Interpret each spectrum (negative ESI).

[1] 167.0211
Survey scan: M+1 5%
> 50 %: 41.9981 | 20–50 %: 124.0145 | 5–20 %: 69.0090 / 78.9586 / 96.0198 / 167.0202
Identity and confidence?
Uric acid, C5H4N4O3, [M-H]-, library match (level 2). SMILES Oc1nc(O)c2nc(O)[nH]c2n1. (Organoheterocyclic compounds / Imidazopyrimidines). Elutes at 100 s. CE 35.
Annotated peaks: 41.9981: CNO- | 69.0090: C2HN2O- (loss of C3H2N2O2) | 96.0198: C3H2N3O- (loss of C2HNO2) | 124.0145: C4H2N3O2- (loss of HNCO) | 167.0202: C5H3N4O3- precursor

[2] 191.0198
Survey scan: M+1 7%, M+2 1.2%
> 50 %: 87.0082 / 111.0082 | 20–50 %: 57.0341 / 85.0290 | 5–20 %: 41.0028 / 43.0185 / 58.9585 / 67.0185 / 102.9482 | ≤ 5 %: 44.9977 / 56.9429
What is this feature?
[M-H]-, C6H8O7, C(=O)(O)C(O)(CC(=O)O)CC(=O)O, Citric acid [level 2]. (Carboxylic acids and derivatives). Elutes at 101 s. CE 35.
Annotated peaks: 41.0028: C2HO- | 43.0185: C2H3O- | 57.0341: C3H5O- | 67.0185: C4H3O- | 85.0290: C4H5O2- | 87.0082: C3H3O3- | 111.0082: C5H3O3- (loss of CH4O4)

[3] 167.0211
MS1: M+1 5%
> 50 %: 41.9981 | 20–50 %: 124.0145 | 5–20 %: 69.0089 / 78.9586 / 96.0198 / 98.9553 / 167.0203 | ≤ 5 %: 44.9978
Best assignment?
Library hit: Uric acid; C5H4N4O3; [M-H]-; Oc1nc(O)c2nc(O)[nH]c2n1. (Imidazopyrimidines). Elutes at 103 s. CE 35.
Annotated peaks: 41.9981: CNO- | 69.0089: C2HN2O- (loss of C3H2N2O2) | 96.0198: C3H2N3O- (loss of C2HNO2) | 124.0145: C4H2N3O2- (loss of HNCO) | 167.0203: C5H3N4O3- precursor

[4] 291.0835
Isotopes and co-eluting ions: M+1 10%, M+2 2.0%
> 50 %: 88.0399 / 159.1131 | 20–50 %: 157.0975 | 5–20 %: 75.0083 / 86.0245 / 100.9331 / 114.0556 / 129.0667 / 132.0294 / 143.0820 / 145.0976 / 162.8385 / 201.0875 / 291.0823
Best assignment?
[M-H]-, C10H16N2O8, O=C(O)CN(CCN(CC(=O)O)CC(=O)O)CC(=O)O, EDTA [level 2] Regioisomers cannot be ruled out by MS2. Compound class: Carboxylic acids and derivatives. Elutes at 104 s. CE 35.
Annotated peaks: 75.0083: C2H3O3- | 86.0245: C3H4NO2- | 88.0399: C3H6NO2- | 114.0556: C5H8NO2- | 129.0667: C5H9N2O2- | 132.0294: C4H6NO4- (*N(CC(=O)O)CC(=O)O) | 143.0820: C6H11N2O2- | 145.0976: C6H13N2O2- | 157.0975: C7H13N2O2- | 159.1131: C7H15N2O2- | 201.0875: C8H13N2O4- (loss of C2H2O4) | 291.0823: C10H15N2O8- precursor

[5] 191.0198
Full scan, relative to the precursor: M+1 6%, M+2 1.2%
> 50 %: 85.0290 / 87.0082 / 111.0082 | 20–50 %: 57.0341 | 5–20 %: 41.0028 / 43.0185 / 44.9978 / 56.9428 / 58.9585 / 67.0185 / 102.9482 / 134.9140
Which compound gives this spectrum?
Level 2: Citric acid | C6H8O7 | [M-H]- | O=C(O)CC(O)(CC(=O)O)C(=O)O. Belongs to Organic acids and derivatives > Carboxylic acids and derivatives. Elutes at 105 s. CE 35.
Annotated peaks: 41.0028: C2HO- | 43.0185: C2H3O- | 44.9978: CHO2- | 57.0341: C3H5O- | 67.0185: C4H3O- | 85.0290: C4H5O2- | 87.0082: C3H3O3- | 111.0082: C5H3O3- (loss of CH4O4)

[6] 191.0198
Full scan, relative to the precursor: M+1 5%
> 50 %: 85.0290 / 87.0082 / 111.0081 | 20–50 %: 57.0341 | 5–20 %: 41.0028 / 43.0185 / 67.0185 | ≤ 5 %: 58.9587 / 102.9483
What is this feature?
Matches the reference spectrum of Citric acid. Formula C6H8O7, ion [M-H]-, structure O=C(O)CC(O)(CC(=O)O)C(=O)O. Regioisomers cannot be ruled out by MS2. (Organic acids and derivatives / Carboxylic acids and derivatives). Elutes at 108 s. CE 35.
Annotated peaks: 41.0028: C2HO- | 43.0185: C2H3O- | 57.0341: C3H5O- | 67.0185: C4H3O- | 85.0290: C4H5O2- | 87.0082: C3H3O3- | 111.0081: C5H3O3- (loss of CH4O4)

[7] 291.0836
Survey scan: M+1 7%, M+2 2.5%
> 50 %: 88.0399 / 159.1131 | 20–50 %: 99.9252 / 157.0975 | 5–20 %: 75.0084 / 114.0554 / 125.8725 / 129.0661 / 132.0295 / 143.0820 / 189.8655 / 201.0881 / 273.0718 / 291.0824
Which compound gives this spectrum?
Formula C10H16N2O8, ion [M-H]-. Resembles EDTA (O=C(O)CN(CCN(CC(=O)O)CC(=O)O)CC(=O)O) but not peak for peak; possibly an isomer. (Organic acids and derivatives > Carboxylic acids and derivatives). Elutes at 110 s. CE 35.
Annotated peaks: 75.0084: C2H3O3- | 88.0399: C3H6NO2- | 114.0554: C5H8NO2- | 129.0661: C5H9N2O2- | 132.0295: C4H6NO4- | 143.0820: C6H11N2O2- | 157.0975: C7H13N2O2- | 159.1131: C7H15N2O2- | 273.0718: C10H13N2O7- (loss of H2O) | 291.0824: C10H15N2O8- precursor

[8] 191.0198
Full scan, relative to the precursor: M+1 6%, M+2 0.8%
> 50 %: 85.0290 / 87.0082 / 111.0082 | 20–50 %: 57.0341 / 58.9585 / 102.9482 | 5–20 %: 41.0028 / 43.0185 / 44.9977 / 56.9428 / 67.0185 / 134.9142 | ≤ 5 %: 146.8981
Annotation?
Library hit: Citric acid; C6H8O7; [M-H]-; O=C(O)CC(O)(CC(=O)O)C(=O)O. Class: Organic acids and derivatives > Carboxylic acids and derivatives. Elutes at 112 s. CE 35.
Annotated peaks: 41.0028: C2HO- | 43.0185: C2H3O- | 44.9977: CHO2- | 57.0341: C3H5O- | 67.0185: C4H3O- | 85.0290: C4H5O2- | 87.0082: C3H3O3- | 111.0082: C5H3O3- (loss of CH4O4)

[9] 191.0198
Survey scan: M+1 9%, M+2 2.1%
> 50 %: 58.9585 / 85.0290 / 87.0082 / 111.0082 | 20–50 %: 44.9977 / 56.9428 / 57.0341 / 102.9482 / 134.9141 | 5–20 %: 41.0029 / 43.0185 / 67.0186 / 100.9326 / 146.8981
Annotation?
C6H8O7, seen as [M-H]-; assigned to Citric acid, O=C(O)CC(O)(CC(=O)O)C(=O)O. Class: Carboxylic acids and derivatives. Confidence 0.92. Elutes at 115 s. CE 35.
Annotated peaks: 41.0029: C2HO- | 43.0185: C2H3O- | 44.9977: CHO2- | 57.0341: C3H5O- | 67.0186: C4H3O- | 85.0290: C4H5O2- | 87.0082: C3H3O3- | 111.0082: C5H3O3- (loss of CH4O4)
Candidates for C6H8O7 [M-H]-, with the chance of each: Citric acid, O=C(O)CC(O)(CC(=O)O)C(=O)O, p=0.92 | not listed, p=0.08

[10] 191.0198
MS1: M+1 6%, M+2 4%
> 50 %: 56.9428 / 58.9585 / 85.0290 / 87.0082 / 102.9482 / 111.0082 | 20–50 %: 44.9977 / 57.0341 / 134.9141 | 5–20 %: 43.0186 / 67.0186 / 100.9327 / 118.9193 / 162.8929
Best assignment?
C6H8O7, seen as [M-H]-; assigned to Citric acid, O=C(O)CC(O)(CC(=O)O)C(=O)O. Class: Carboxylic acids and derivatives. Confidence 0.91. Elutes at 119 s. CE 35.
Annotated peaks: 43.0186: C2H3O- | 44.9977: CHO2- | 57.0341: C3H5O- | 67.0186: C4H3O- | 85.0290: C4H5O2- | 87.0082: C3H3O3- | 111.0082: C5H3O3- (loss of CH4O4)
Candidates for C6H8O7 [M-H]-, with the chance of each: Citric acid, O=C(O)CC(O)(CC(=O)O)C(=O)O, p=0.91 | not listed, p=0.09

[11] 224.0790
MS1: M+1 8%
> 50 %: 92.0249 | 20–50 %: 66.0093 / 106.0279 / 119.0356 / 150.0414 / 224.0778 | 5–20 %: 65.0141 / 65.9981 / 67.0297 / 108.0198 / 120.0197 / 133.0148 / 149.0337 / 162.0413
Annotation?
Neutral formula C8H11N5O3 ([M-H]-); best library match Acyclovir, SMILES c1(N)nc2c(ncn2COCCO)c(=O)[nH]1. Regioisomers cannot be ruled out by MS2. (Organoheterocyclic compounds / Imidazopyrimidines). Elutes at 123 s. CE 35.
Annotated peaks: 65.0141: C3HN2- | 65.9981: C3NO- | 67.0297: C3H3N2- | 92.0249: C4H2N3- | 106.0279: C4H2N4-• | 108.0198: C4H2N3O- | 119.0356: C5H3N4- | 149.0337: C5H3N5O-• | 150.0414: C5H4N5O- (*n1cnc2c(=O)[nH]c(N)nc21) | 162.0413: C6H4N5O- (*Cn1cnc2c(=O)[nH]c(N)nc21) | 224.0778: C8H10N5O3- precursor

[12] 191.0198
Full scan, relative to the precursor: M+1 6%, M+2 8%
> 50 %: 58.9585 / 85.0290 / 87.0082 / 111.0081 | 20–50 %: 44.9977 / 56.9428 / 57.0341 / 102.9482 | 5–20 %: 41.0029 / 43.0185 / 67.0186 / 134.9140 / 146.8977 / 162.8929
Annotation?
C6H8O7, seen as [M-H]-; assigned to Citric acid, O=C(O)CC(O)(CC(=O)O)C(=O)O. Class: Carboxylic acids and derivatives. Confidence 0.93. Elutes at 123 s. CE 35.
Annotated peaks: 41.0029: C2HO- | 43.0185: C2H3O- | 44.9977: CHO2- | 57.0341: C3H5O- | 67.0186: C4H3O- | 85.0290: C4H5O2- | 87.0082: C3H3O3- | 111.0081: C5H3O3- (loss of CH4O4)
Candidates for C6H8O7 [M-H]-, with the chance of each: Citric acid, O=C(O)CC(O)(CC(=O)O)C(=O)O, p=0.93 | not listed, p=0.07

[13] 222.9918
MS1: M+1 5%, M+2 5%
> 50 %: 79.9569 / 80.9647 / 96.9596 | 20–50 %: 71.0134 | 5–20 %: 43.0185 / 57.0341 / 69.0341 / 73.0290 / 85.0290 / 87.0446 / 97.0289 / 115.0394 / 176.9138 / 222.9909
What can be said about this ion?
Likely formula C6H8O7S ([M-H]-, ion C6H7O7S-). Confidence 0.99. Elutes at 135 s. CE 35.
Annotated peaks: 43.0185: C2H3O- | 57.0341: C3H5O- | 69.0341: C4H5O- | 71.0134: C3H3O2- | 73.0290: C3H5O2- | 80.9647: HO3S- | 85.0290: C4H5O2- | 87.0446: C4H7O2- | 96.9596: HO4S- | 97.0289: C5H5O2- | 115.0394: C5H7O3- | 222.9909: C6H7O7S- precursor

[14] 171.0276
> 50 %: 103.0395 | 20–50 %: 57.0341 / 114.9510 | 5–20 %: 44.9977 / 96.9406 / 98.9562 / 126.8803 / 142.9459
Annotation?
Likely formula C4H8O3 ([M-H+HCOONa]-, ion C5H8NaO5-). Another ion of the same compound would help confirm this. Confidence 0.92. Elutes at 154 s. CE 35.
Annotated peaks: 44.9977: CHO2- | 57.0341: C3H5O- | 103.0395: C4H7O3- (loss of CHNaO2)

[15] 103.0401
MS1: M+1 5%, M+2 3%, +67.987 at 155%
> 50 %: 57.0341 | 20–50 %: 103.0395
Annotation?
The ion is C4H7O3-. Confidence 1.00. Elutes at 158 s. CE 35.
Annotated peaks: 57.0341: C3H5O- (loss of CH2O2) | 103.0395: C4H7O3- precursor

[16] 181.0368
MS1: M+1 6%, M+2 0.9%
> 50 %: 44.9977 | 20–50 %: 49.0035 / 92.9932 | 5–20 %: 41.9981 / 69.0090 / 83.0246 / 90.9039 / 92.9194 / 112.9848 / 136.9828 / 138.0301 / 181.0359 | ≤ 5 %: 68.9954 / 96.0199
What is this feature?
Likely formula C6H6N4O3 ([M-H]-, ion C6H5N4O3-). Confidence 0.94. Elutes at 184 s. CE 35.
Annotated peaks: 41.9981: CNO- | 44.9977: CHO2- | 69.0090: C2HN2O- | 83.0246: C3H3N2O- (loss of C3H2N2O2) | 96.0199: C3H2N3O- (loss of C3H3NO2) | 138.0301: C5H4N3O2- (loss of HNCO) | 181.0359: C6H5N4O3- precursor
Candidates for C6H6N4O3 [M-H]-, with the chance of each: 1-methyluric acid, Cn1c(=O)[nH]c2[nH]c(=O)[nH]c2c1=O, p=0.15 | 9-Methyluric acid, Cn1c(=O)[nH]c2c(=O)[nH]c(=O)[nH]c21, p=0.06 | not listed, p=0.79

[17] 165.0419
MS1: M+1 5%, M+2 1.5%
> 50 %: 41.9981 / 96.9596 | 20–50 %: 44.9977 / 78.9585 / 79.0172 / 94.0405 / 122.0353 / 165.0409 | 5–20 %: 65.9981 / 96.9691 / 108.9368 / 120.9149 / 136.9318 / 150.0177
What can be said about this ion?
Likely formula C6H6N4O2 ([M-H]-, ion C6H5N4O2-). Confidence 1.00. Elutes at 229 s. CE 35.
Annotated peaks: 41.9981: CNO- | 44.9977: CHO2- | 65.9981: C3NO- (loss of C3H5N3O) | 79.0172: C3HN3-• | 94.0405: C4H4N3- (loss of C2HNO2) | 122.0353: C5H4N3O- (loss of HNCO) | 165.0409: C6H5N4O2- precursor
Candidates for C6H6N4O2 [M-H]-, with the chance of each: 3-Methylxanthine, Cn1c(=O)[nH]c(=O)c2[nH]cnc21, p=0.29 | 4-methyl-1H-pyrazolo[4,5-d]pyrimidine-5,7-dione, Cn1c(=O)[nH]c(=O)c2[nH]ncc21, p=0.04 | not listed, p=0.67

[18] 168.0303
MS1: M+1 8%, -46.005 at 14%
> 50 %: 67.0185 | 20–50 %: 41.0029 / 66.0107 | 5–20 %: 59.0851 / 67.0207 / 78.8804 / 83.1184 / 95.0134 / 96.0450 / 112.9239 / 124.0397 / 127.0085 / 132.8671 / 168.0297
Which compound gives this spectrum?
The ion is C7H6NO4-. Confidence 1.00. Elutes at 311 s. CE 35.
Annotated peaks: 41.0029: C2HO- | 66.0107: C4H2O-• | 67.0185: C4H3O- | 95.0134: C5H3O2- (loss of C2H3NO2) | 96.0450: C5H6NO- (loss of C2O3) | 124.0397: C6H6NO2- (loss of CO2) | 168.0297: C7H6NO4- precursor

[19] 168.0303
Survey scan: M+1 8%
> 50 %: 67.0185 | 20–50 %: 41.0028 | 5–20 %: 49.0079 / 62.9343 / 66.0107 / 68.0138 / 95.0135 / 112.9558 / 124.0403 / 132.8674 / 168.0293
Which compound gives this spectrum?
Tentative: N-(2-furoyl)glycine (C7H7NO4, [M-H]-), O=C(O)CNC(=O)c1ccco1, or a close isomer. Class: Carboxylic acids and derivatives. Elutes at 315 s. CE 35.
Annotated peaks: 41.0028: C2HO- | 49.0079: C4H- | 66.0107: C4H2O-• | 67.0185: C4H3O- | 68.0138: C3H2NO- | 95.0135: C5H3O2- (loss of C2H3NO2) | 124.0403: C6H6NO2- (loss of CO2) | 168.0293: C7H6NO4- precursor

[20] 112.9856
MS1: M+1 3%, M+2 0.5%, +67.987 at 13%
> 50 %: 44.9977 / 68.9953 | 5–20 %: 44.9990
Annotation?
Likely formula C2HF3O2 ([M-H]-, ion C2F3O2-). Class: Carboxylic acids and derivatives. Confidence 0.98. Elutes at 338 s. CE 35.
Annotated peaks: 68.9953: CF3- (loss of CO2)
Candidates for C2HF3O2 [M-H]-, with the chance of each: Trifluoroacetic acid, O=C(O)C(F)(F)F, p=0.49 | 2,2-difluoro-2-hydroxyacetyl fluoride, O=C(F)C(O)(F)F, p=0.09 | 3,3,4-trifluorodioxetane, FC1OOC1(F)F, p=0.06 | not listed, p=0.36

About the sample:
Organism: Homo sapiens
Acquired on: Thermo Orbitrap Fusion Lumos Tribrid
This injection: method: reversed-phase negative; treatment: CD19 CAR T cell therapy; material: bone marrow serum; clinical group: leukemia, short-term responder to CD19 CAR T therapy; time: day 28 after CAR T infusion; sample source: Bone marrow serum
Data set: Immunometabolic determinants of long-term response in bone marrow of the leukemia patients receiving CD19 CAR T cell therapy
